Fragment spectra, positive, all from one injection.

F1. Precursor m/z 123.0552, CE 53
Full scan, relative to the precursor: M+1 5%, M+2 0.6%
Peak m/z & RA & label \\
53.0389 & 43 & C4H5+ (loss of C2H2N2O) \\
78.0339 & 39 & C5H4N+ (loss of CH3NO) \\
80.0495 & 449 & C5H6N+ (loss of HNCO) \\
92.0012 & 15 &  \\
95.0606 & 21 &  \\
96.0444 & 133 & C5H6NO+ (loss of HCN) \\
123.0554 & 999 & precursor \\
Identity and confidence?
Putatively Nicotinamide (C6H6N2O, [M+H]+): NC(=O)c1cccnc1 A positional isomer or stereoisomer could give the same spectrum. RT 207 s.

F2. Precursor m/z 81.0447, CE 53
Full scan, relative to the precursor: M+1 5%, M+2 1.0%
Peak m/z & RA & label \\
53.9979 & 493 &  \\
54.0342 & 999 & C3H4N+ (loss of HCN) \\
81.0448 & 593 & precursor \\
Identity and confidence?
The ion is C4H5N2+. Possibly formed in the source. RT 276 s.

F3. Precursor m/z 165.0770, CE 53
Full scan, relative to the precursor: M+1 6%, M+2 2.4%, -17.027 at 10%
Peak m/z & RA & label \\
55.0294 & 38 & C2H3N2+ (loss of C5H6N2O) \\
69.0448 & 74 & C3H5N2+ (loss of C4H4N2O) \\
81.0448 & 63 & C4H5N2+ (loss of C3H4N2O) \\
92.0019 & 54 &  \\
96.0555 & 45 & C4H6N3+ (loss of C3H3NO) \\
108.0557 & 73 & C5H6N3+ (loss of C2H3NO) \\
124.0507 & 79 & C5H6N3O+ (loss of C2H3N) \\
124.0587 & 32 &  \\
126.0663 & 32 & C5H8N3O+ (loss of C2HN) \\
165.0773 & 999 & precursor \\
Which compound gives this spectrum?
The ion is C7H9N4O+. RT 243 s.

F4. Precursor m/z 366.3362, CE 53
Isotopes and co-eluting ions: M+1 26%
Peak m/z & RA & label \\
55.0546 & 999 & C4H7+ \\
67.0545 & 291 & C5H7+ \\
69.0701 & 684 & C5H9+ \\
81.0699 & 311 & C6H9+ \\
83.0856 & 299 & C6H11+ \\
93.0700 & 129 & C7H9+ \\
95.0857 & 237 & C7H11+ \\
97.1014 & 153 & C7H13+ \\
99.0441 & 253 & C5H7O2+ \\
309.2790 & 859 & C20H37O2+ (loss of C3H7N) \\
What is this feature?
The ion is C23H44NO2+. RT 218 s.

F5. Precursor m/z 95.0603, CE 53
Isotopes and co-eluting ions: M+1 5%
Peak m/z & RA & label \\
54.0343 & 999 & C3H4N+ (loss of C2H3N) \\
What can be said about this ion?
The ion is C5H7N2+. RT 207 s.

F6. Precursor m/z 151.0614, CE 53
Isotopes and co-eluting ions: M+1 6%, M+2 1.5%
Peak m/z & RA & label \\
55.0295 & 73 & C2H3N2+ (loss of C4H4N2O) \\
81.0447 & 21 & C4H5N2+ (loss of C2H2N2O) \\
82.0401 & 49 & C3H4N3+ (loss of C3H3NO) \\
94.0402 & 35 & C4H4N3+ (loss of C2H3NO) \\
106.0399 & 35 & C5H4N3+ (loss of CH3NO) \\
108.0557 & 28 & C5H6N3+ (loss of HNCO) \\
110.0350 & 119 & C4H4N3O+ (loss of C2H3N) \\
124.0507 & 27 & C5H6N3O+ (loss of HCN) \\
133.0510 & 80 & C6H5N4+ (loss of H2O) \\
151.0616 & 999 & precursor \\
Identity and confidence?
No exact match. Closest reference: Hypoxanthine, O=c1[nH]cnc2[nH]cnc12 ([M+H]+ 137.0458), shifted by +14.0157 (+CH2). Formula C6H6N4O, [M+H]+. Treat the relationship as a lead only. RT 214 s.

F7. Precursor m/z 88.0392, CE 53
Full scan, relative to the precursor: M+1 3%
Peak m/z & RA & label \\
50.0507 & 49 &  \\
53.9268 & 41 &  \\
56.9358 & 50 &  \\
70.0653 & 159 &  \\
71.0129 & 999 & C3H3O2+ (loss of NH3) \\
72.9226 & 43 &  \\
72.9970 & 57 &  \\
88.0394 & 298 & precursor \\
Which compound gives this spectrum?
The ion is C3H6NO2+. RT 247 s.

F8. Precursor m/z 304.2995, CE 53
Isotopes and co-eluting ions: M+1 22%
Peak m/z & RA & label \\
58.0655 & 247 & C3H8N+ \\
59.0690 & 72 &  \\
65.0388 & 161 & C5H5+ \\
91.0544 & 999 & C7H7+ \\
92.0024 & 57 &  \\
92.0576 & 453 &  \\
148.1037 & 33 &  \\
213.2419 & 72 &  \\
299.3208 & 35 &  \\
Best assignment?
[M]+ of C21H38N: Benzododecinium, CCCCCCCCCCCC[N+](C)(C)Cc1ccccc1, or an isomer much like it. RT 204 s.
Candidates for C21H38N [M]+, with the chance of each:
  Benzododecinium, CCCCCCCCCCCC[N+](C)(C)Cc1ccccc1 92%
  something else 8%

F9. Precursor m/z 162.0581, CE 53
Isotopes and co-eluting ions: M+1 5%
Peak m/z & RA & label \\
58.0655 & 999 & C3H8N+ (loss of C3H4O2S) \\
58.9953 & 578 & C2H3S+ (loss of C4H9NO2) \\
73.0107 & 150 & C3H5S+ (loss of C3H7NO2) \\
86.9898 & 95 & C3H3OS+ (loss of C3H9NO) \\
88.0395 & 80 & C3H6NO2+ (loss of C3H6S) \\
92.0030 & 98 &  \\
99.0263 & 184 & C5H7S+ (loss of CH5NO2) \\
116.0529 & 188 & C5H10NS+ (loss of CH2O2) \\
145.0316 & 76 & C6H9O2S+ (loss of NH3) \\
162.0581 & 412 & precursor \\
Annotation?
C6H12NO2S+; most likely C6H11NO2S as [M+H]+. No structure assigned. Class: Carboxylic acids and derivatives. RT 273 s.
Candidates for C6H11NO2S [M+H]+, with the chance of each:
  CC1(C)NC(C(=O)O)CS1 29%
  2-ethyl-1,3-thiazolidine-4-carboxylic acid, CCC1NC(C(=O)O)CS1 24%
  6-methylthiomorpholine-3-carboxylic acid, CC1CNC(C(=O)O)CS1 4%
  something else 43%

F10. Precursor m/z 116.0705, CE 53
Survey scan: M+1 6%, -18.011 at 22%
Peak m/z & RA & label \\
64.0959 & 37 &  \\
70.0287 & 49 & C3H4NO+ (loss of C2H6O) \\
70.0653 & 999 & C4H8N+ (loss of CH2O2) \\
71.0129 & 947 & C3H3O2+ (loss of C2H7N) \\
88.0394 & 800 & C3H6NO2+ (loss of C2H4) \\
92.0025 & 294 &  \\
116.0706 & 299 & precursor \\
Which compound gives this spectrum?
C5H10NO2+; most likely C5H9NO2 as [M+H]+. No structure assigned. RT 260 s.

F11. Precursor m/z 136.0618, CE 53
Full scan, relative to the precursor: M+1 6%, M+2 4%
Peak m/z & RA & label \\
54.0577 & 54 &  \\
92.0003 & 82 &  \\
92.0242 & 78 & C4H2N3+ (loss of CH4N2) \\
104.0508 & 66 &  \\
119.0355 & 257 & C5H3N4+ (loss of NH3) \\
121.0881 & 68 &  \\
136.0620 & 999 & precursor \\
Identity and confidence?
The ion is C5H6N5+. Class: Imidazopyrimidines. RT 251 s.

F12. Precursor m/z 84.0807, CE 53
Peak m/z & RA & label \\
50.9467 & 95 &  \\
56.0498 & 414 & C3H6N+ (loss of C2H4) \\
84.0808 & 999 & precursor \\
Annotation?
The ion is C5H10N+. Possibly formed in the source. RT 260 s.

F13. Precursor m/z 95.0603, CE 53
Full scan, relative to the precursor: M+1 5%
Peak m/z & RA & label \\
54.0343 & 999 & C3H4N+ (loss of C2H3N) \\
What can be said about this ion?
The ion is C5H7N2+. RT 253 s.

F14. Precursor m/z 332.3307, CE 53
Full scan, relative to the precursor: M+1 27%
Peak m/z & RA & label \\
58.0655 & 254 & C3H8N+ \\
65.0388 & 128 & C5H5+ \\
91.0543 & 999 & C7H7+ \\
92.0029 & 68 &  \\
240.2684 & 92 & C16H34N+ (loss of C7H8) \\
332.3311 & 491 & precursor \\
Best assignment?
[M]+ of C23H42N: Benzyl-dimethyl-tetradecylammonium, CCCCCCCCCCCCCC[N+](C)(C)Cc1ccccc1, or an isomer much like it. Class: Benzene and substituted derivatives. RT 201 s.
Candidates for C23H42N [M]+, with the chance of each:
  Benzyl-dimethyl-tetradecylammonium, CCCCCCCCCCCCCC[N+](C)(C)Cc1ccccc1 93%
  something else 7%

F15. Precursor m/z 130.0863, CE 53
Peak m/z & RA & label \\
57.0703 & 177 & C4H9+ (loss of C2H3NO2) \\
70.0290 & 41 & C3H4NO+ (loss of C3H8O) \\
70.0653 & 32 &  \\
71.0129 & 919 & C3H3O2+ (loss of C3H9N) \\
74.0965 & 143 & C4H12N+ (loss of C2O2) \\
84.0445 & 63 & C4H6NO+ (loss of C2H6O) \\
84.0808 & 86 & C5H10N+ (loss of CH2O2) \\
85.0396 & 31 &  \\
88.0394 & 999 & C3H6NO2+ (loss of C3H6) \\
130.0864 & 44 & precursor \\
What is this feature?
C6H12NO2+; most likely C6H11NO2 as [M+H]+. No structure assigned. RT 214 s.
Candidates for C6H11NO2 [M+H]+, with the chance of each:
  CC(C)NC(=O)C=CO (in silico) 9%
  3-propoxyprop-2-enamide, CCCOC=CC(N)=O 3%
  3-hydroxy-N-propylprop-2-enamide, CCCNC(=O)C=CO 3%
  something else 85%

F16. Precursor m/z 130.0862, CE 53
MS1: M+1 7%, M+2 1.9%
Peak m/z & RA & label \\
57.0702 & 95 & C4H9+ (loss of C2H3NO2) \\
70.0652 & 33 &  \\
71.0129 & 812 & C3H3O2+ (loss of C3H9N) \\
71.0604 & 33 &  \\
74.0965 & 91 & C4H12N+ (loss of C2O2) \\
84.0809 & 131 & C5H10N+ (loss of CH2O2) \\
85.0399 & 37 &  \\
88.0394 & 999 & C3H6NO2+ (loss of C3H6) \\
130.0859 & 30 & precursor \\
Identity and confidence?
C6H12NO2+; most likely C6H11NO2 as [M+H]+. No structure assigned. RT 260 s.
Candidates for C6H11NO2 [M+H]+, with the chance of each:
  CC(C)NC(=O)C=CO (in silico) 9%
  3-propoxyprop-2-enamide, CCCOC=CC(N)=O 3%
  3-hydroxy-N-propylprop-2-enamide, CCCNC(=O)C=CO 3%
  something else 85%

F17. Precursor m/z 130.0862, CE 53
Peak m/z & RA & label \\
53.0027 & 43 & C3HO+ (loss of C3H11NO) \\
57.0702 & 999 & C4H9+ (loss of C2H3NO2) \\
71.0129 & 611 & C3H3O2+ (loss of C3H9N) \\
74.0965 & 704 & C4H12N+ (loss of C2O2) \\
84.0807 & 92 & C5H10N+ (loss of CH2O2) \\
88.0394 & 806 & C3H6NO2+ (loss of C3H6) \\
130.0867 & 35 & precursor \\
Best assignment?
C6H12NO2+; most likely C6H11NO2 as [M+H]+. No structure assigned. RT 237 s.
Candidates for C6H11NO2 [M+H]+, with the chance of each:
  CC(C)NC(=O)C=CO (in silico) 9%
  3-propoxyprop-2-enamide, CCCOC=CC(N)=O 3%
  3-hydroxy-N-propylprop-2-enamide, CCCNC(=O)C=CO 3%
  something else 85%

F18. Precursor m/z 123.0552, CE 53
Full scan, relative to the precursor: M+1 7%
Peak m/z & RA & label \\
53.0390 & 61 & C4H5+ (loss of C2H2N2O) \\
78.0338 & 38 & C5H4N+ (loss of CH3NO) \\
80.0495 & 503 & C5H6N+ (loss of HNCO) \\
95.0604 & 41 &  \\
96.0444 & 193 & C5H6NO+ (loss of HCN) \\
123.0554 & 999 & precursor \\
Identity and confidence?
Neutral formula C6H6N2O ([M+H]+); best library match Nicotinamide, SMILES c1ncccc1C(N)=O. Compound class: Organoheterocyclic compounds > Pyridines and derivatives. RT 230 s.

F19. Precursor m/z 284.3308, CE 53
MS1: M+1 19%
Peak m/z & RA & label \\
57.0703 & 192 & C4H9+ \\
58.0655 & 96 & C3H8N+ \\
60.0811 & 999 & C3H10N+ \\
61.0844 & 209 &  \\
71.0856 & 120 & C5H11+ \\
92.0044 & 78 &  \\
150.9983 & 58 &  \\
151.0615 & 63 &  \\
246.8096 & 57 &  \\
Best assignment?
C19H42N+; most likely C19H42N as [M]+. No structure assigned. Class: Organonitrogen compounds. RT 211 s.
Candidates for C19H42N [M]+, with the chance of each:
  cetrimonium, CCCCCCCCCCCCCCCC[N+](C)(C)C 17%
  something else 83%

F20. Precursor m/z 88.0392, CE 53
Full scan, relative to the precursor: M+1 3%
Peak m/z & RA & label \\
70.0653 & 162 &  \\
70.8796 & 57 &  \\
71.0129 & 999 & C3H3O2+ (loss of NH3) \\
88.0393 & 272 & precursor \\
What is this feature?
The ion is C3H6NO2+. RT 224 s.

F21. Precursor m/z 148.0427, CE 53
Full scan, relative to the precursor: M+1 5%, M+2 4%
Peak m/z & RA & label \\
58.9953 & 999 & C2H3S+ (loss of C3H7NO2) \\
59.9948 & 162 &  \\
59.9987 & 664 &  \\
85.0109 & 172 & C4H5S+ (loss of CH5NO2) \\
86.0142 & 370 &  \\
86.9901 & 127 & C3H3OS+ (loss of C2H7NO) \\
87.9940 & 102 &  \\
103.0408 & 260 &  \\
106.0044 & 117 &  \\
132.0200 & 332 &  \\
Best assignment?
The ion is C5H10NO2S+. RT 217 s.

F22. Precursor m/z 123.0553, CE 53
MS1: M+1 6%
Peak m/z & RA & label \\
53.0389 & 45 & C4H5+ (loss of C2H2N2O) \\
78.0339 & 33 & C5H4N+ (loss of CH3NO) \\
80.0496 & 400 & C5H6N+ (loss of HNCO) \\
92.0016 & 14 &  \\
95.0604 & 41 &  \\
96.0445 & 136 & C5H6NO+ (loss of HCN) \\
106.0283 & 12 & C6H4NO+ (loss of NH3) \\
113.0095 & 13 &  \\
123.0554 & 999 & precursor \\
Best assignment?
Level 2: Nicotinamide | C6H6N2O | [M+H]+ | NC(=O)c1cccnc1 A positional isomer or stereoisomer could give the same spectrum. RT 253 s.

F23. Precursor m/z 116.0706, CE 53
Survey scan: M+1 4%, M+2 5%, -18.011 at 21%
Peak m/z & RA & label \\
70.0289 & 58 & C3H4NO+ (loss of C2H6O) \\
70.0653 & 999 & C4H8N+ (loss of CH2O2) \\
71.0129 & 938 & C3H3O2+ (loss of C2H7N) \\
88.0394 & 855 & C3H6NO2+ (loss of C2H4) \\
92.0017 & 119 &  \\
116.0708 & 232 & precursor \\
What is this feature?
C5H10NO2+; most likely C5H9NO2 as [M+H]+. No structure assigned. RT 214 s.

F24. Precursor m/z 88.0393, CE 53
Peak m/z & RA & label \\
57.0775 & 40 &  \\
60.0813 & 49 &  \\
64.0858 & 43 &  \\
70.0288 & 54 & C3H4NO+ (loss of H2O) \\
70.0651 & 190 &  \\
71.0129 & 999 & C3H3O2+ (loss of NH3) \\
88.0392 & 231 & precursor \\
Best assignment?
The ion is C3H6NO2+. RT 270 s.

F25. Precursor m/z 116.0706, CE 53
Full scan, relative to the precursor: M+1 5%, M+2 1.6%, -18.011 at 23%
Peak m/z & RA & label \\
70.0164 & 48 &  \\
70.0292 & 43 & C3H4NO+ (loss of C2H6O) \\
70.0653 & 999 & C4H8N+ (loss of CH2O2) \\
71.0129 & 779 & C3H3O2+ (loss of C2H7N) \\
88.0394 & 727 & C3H6NO2+ (loss of C2H4) \\
92.0014 & 60 &  \\
116.0708 & 253 & precursor \\
Annotation?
C5H10NO2+; most likely C5H9NO2 as [M+H]+. No structure assigned. RT 238 s.

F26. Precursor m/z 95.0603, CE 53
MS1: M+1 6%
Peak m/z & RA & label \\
54.0343 & 999 & C3H4N+ (loss of C2H3N) \\
What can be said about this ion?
The ion is C5H7N2+. RT 230 s.

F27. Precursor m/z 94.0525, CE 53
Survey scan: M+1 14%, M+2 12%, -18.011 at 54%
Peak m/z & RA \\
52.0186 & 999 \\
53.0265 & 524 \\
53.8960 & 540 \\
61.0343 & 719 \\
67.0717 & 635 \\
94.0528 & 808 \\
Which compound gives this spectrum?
Unassigned. RT 251 s.

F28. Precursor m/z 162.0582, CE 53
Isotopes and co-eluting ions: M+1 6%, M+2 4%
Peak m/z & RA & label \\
58.0655 & 999 & C3H8N+ (loss of C3H4O2S) \\
58.9953 & 692 & C2H3S+ (loss of C4H9NO2) \\
73.0107 & 210 & C3H5S+ (loss of C3H7NO2) \\
86.9900 & 122 & C3H3OS+ (loss of C3H9NO) \\
88.0393 & 59 & C3H6NO2+ (loss of C3H6S) \\
99.0264 & 231 & C5H7S+ (loss of CH5NO2) \\
105.0005 & 88 & C3H5O2S+ (loss of C3H7N) \\
116.0529 & 170 & C5H10NS+ (loss of CH2O2) \\
145.0324 & 139 & C6H9O2S+ (loss of NH3) \\
162.0584 & 425 & precursor \\
What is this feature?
The ion is C6H12NO2S+. Class: Carboxylic acids and derivatives. RT 250 s.

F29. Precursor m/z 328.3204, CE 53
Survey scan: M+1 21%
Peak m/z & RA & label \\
56.0497 & 54 & C3H6N+ \\
57.0703 & 175 & C4H9+ \\
64.9872 & 49 &  \\
70.0654 & 148 & C4H8N+ \\
72.0809 & 999 & C4H10N+ \\
90.0915 & 210 & C4H12NO+ \\
95.0858 & 63 & C7H11+ \\
182.8977 & 56 &  \\
283.2641 & 245 & C18H35O2+ (loss of C2H7N) \\
328.3209 & 937 & precursor \\
What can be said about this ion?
C20H42NO2+; most likely C20H41NO2 as [M+H]+. No structure assigned. Class: Fatty Acyls. RT 247 s.
Candidates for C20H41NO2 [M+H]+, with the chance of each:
  2-(dimethylamino)ethyl hexadecanoate, CCCCCCCCCCCCCCCC(=O)OCCN(C)C 16%
  1-(dimethylamino)ethyl hexadecanoate, CCCCCCCCCCCCCCCC(=O)OC(C)N(C)C 9%
  something else 75%

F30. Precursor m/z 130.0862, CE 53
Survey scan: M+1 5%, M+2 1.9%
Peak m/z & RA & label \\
57.0703 & 110 & C4H9+ (loss of C2H3NO2) \\
70.0288 & 43 & C3H4NO+ (loss of C3H8O) \\
71.0129 & 766 & C3H3O2+ (loss of C3H9N) \\
74.0965 & 80 & C4H12N+ (loss of C2O2) \\
84.0807 & 97 & C5H10N+ (loss of CH2O2) \\
85.0396 & 50 &  \\
88.0394 & 999 & C3H6NO2+ (loss of C3H6) \\
112.0756 & 57 & C6H10NO+ (loss of H2O) \\
130.0865 & 35 & precursor \\
Which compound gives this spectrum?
C6H12NO2+; most likely C6H11NO2 as [M+H]+. No structure assigned. RT 191 s.
Candidates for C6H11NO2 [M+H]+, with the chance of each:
  CC(C)NC(=O)C=CO (in silico) 9%
  3-propoxyprop-2-enamide, CCCOC=CC(N)=O 3%
  3-hydroxy-N-propylprop-2-enamide, CCCNC(=O)C=CO 3%
  something else 85%

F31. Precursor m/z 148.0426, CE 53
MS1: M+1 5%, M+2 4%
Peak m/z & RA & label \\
58.9954 & 999 & C2H3S+ (loss of C3H7NO2) \\
59.9948 & 195 &  \\
59.9986 & 638 &  \\
85.0106 & 160 & C4H5S+ (loss of CH5NO2) \\
86.0141 & 475 &  \\
87.9934 & 165 &  \\
92.0022 & 153 &  \\
103.0405 & 259 &  \\
106.0041 & 151 &  \\
132.0196 & 190 &  \\
Which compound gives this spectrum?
The ion is C5H10NO2S+. RT 240 s.

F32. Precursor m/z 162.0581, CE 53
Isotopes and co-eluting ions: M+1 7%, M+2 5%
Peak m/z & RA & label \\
58.0655 & 999 & C3H8N+ (loss of C3H4O2S) \\
58.9953 & 663 & C2H3S+ (loss of C4H9NO2) \\
73.0108 & 180 & C3H5S+ (loss of C3H7NO2) \\
86.9898 & 119 & C3H3OS+ (loss of C3H9NO) \\
92.0038 & 85 &  \\
99.0264 & 217 & C5H7S+ (loss of CH5NO2) \\
105.0006 & 95 & C3H5O2S+ (loss of C3H7N) \\
116.0529 & 142 & C5H10NS+ (loss of CH2O2) \\
145.0320 & 163 & C6H9O2S+ (loss of NH3) \\
162.0583 & 464 & precursor \\
Identity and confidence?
C6H12NO2S+; most likely C6H11NO2S as [M+H]+. No structure assigned. Class: Carboxylic acids and derivatives. RT 227 s.
Candidates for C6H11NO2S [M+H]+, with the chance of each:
  CC1(C)NC(C(=O)O)CS1 29%
  2-ethyl-1,3-thiazolidine-4-carboxylic acid, CCC1NC(C(=O)O)CS1 24%
  6-methylthiomorpholine-3-carboxylic acid, CC1CNC(C(=O)O)CS1 4%
  something else 43%

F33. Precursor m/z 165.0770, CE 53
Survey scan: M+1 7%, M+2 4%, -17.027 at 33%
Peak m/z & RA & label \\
69.0449 & 73 & C3H5N2+ (loss of C4H4N2O) \\
77.0912 & 38 &  \\
81.0449 & 70 & C4H5N2+ (loss of C3H4N2O) \\
92.0049 & 26 &  \\
96.0558 & 22 & C4H6N3+ (loss of C3H3NO) \\
108.0558 & 61 & C5H6N3+ (loss of C2H3NO) \\
124.0507 & 113 & C5H6N3O+ (loss of C2H3N) \\
124.0582 & 35 &  \\
142.0612 & 27 &  \\
165.0773 & 999 & precursor \\
What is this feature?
The ion is C7H9N4O+. Class: Imidazopyrimidines. RT 220 s.

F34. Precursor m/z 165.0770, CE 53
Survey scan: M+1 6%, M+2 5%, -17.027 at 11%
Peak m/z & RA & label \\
55.0295 & 30 & C2H3N2+ (loss of C5H6N2O) \\
69.0449 & 73 & C3H5N2+ (loss of C4H4N2O) \\
81.0448 & 68 & C4H5N2+ (loss of C3H4N2O) \\
96.0555 & 24 & C4H6N3+ (loss of C3H3NO) \\
108.0559 & 68 & C5H6N3+ (loss of C2H3NO) \\
120.0813 & 28 &  \\
124.0507 & 83 & C5H6N3O+ (loss of C2H3N) \\
124.0585 & 48 &  \\
126.0663 & 29 & C5H8N3O+ (loss of C2HN) \\
165.0773 & 999 & precursor \\
Identity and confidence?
The ion is C7H9N4O+. Class: Imidazopyrimidines. RT 267 s.

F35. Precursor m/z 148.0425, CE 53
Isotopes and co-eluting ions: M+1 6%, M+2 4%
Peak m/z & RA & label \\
58.9953 & 999 & C2H3S+ (loss of C3H7NO2) \\
59.9946 & 189 &  \\
59.9986 & 399 &  \\
69.0910 & 87 &  \\
85.0107 & 160 & C4H5S+ (loss of CH5NO2) \\
86.0140 & 434 &  \\
86.9898 & 129 & C3H3OS+ (loss of C2H7NO) \\
92.0041 & 139 &  \\
103.0406 & 150 &  \\
132.0198 & 277 &  \\
Annotation?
The ion is C5H10NO2S+. RT 263 s.

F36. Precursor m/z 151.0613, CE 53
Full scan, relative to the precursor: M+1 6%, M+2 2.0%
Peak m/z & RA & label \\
55.0295 & 66 & C2H3N2+ (loss of C4H4N2O) \\
67.0292 & 23 & C3H3N2+ (loss of C3H4N2O) \\
82.0399 & 35 & C3H4N3+ (loss of C3H3NO) \\
94.0401 & 47 & C4H4N3+ (loss of C2H3NO) \\
106.0402 & 45 & C5H4N3+ (loss of CH3NO) \\
108.0554 & 29 & C5H6N3+ (loss of HNCO) \\
110.0350 & 131 & C4H4N3O+ (loss of C2H3N) \\
124.0507 & 37 & C5H6N3O+ (loss of HCN) \\
133.0509 & 90 & C6H5N4+ (loss of H2O) \\
151.0616 & 999 & precursor \\
What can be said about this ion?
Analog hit: Hypoxanthine | O=c1[nH]cnc2[nH]cnc12 | [M+H]+ | delta +14.0157 | +CH2. Ion C6H7N4O+, neutral C6H6N4O. The link is tentative. RT 260 s.

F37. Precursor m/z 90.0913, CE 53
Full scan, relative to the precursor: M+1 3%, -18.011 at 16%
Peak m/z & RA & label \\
57.0576 & 31 &  \\
70.0653 & 105 &  \\
72.0809 & 999 & C4H10N+ (loss of H2O) \\
90.0914 & 591 & precursor \\
Annotation?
The ion is C4H12NO+. Class: Organonitrogen compounds. Possibly formed in the source. RT 211 s.

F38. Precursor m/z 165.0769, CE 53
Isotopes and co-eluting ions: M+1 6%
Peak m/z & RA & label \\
54.0342 & 36 & C3H4N+ (loss of C4H5N3O) \\
55.0295 & 38 & C2H3N2+ (loss of C5H6N2O) \\
69.0448 & 74 & C3H5N2+ (loss of C4H4N2O) \\
81.0448 & 82 & C4H5N2+ (loss of C3H4N2O) \\
92.0024 & 37 &  \\
96.0557 & 39 & C4H6N3+ (loss of C3H3NO) \\
108.0557 & 74 & C5H6N3+ (loss of C2H3NO) \\
124.0506 & 112 & C5H6N3O+ (loss of C2H3N) \\
124.0590 & 51 &  \\
165.0772 & 999 & precursor \\
Which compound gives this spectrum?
The ion is C7H9N4O+. RT 198 s.

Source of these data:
Species: Mus musculus
MS platform: Thermo Q Exactive Orbitrap
Study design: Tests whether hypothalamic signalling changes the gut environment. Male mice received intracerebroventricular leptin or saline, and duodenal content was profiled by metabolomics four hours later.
Sample: material: duodenum intestinal content; treatment: intracerebroventricular leptin; time: 4 h after injection; dose: 3 µg per mouse; chromatography: HILIC; Merck SeQuant ZIC-HILIC (150 x 2.1 mm, 5 µm)
Title: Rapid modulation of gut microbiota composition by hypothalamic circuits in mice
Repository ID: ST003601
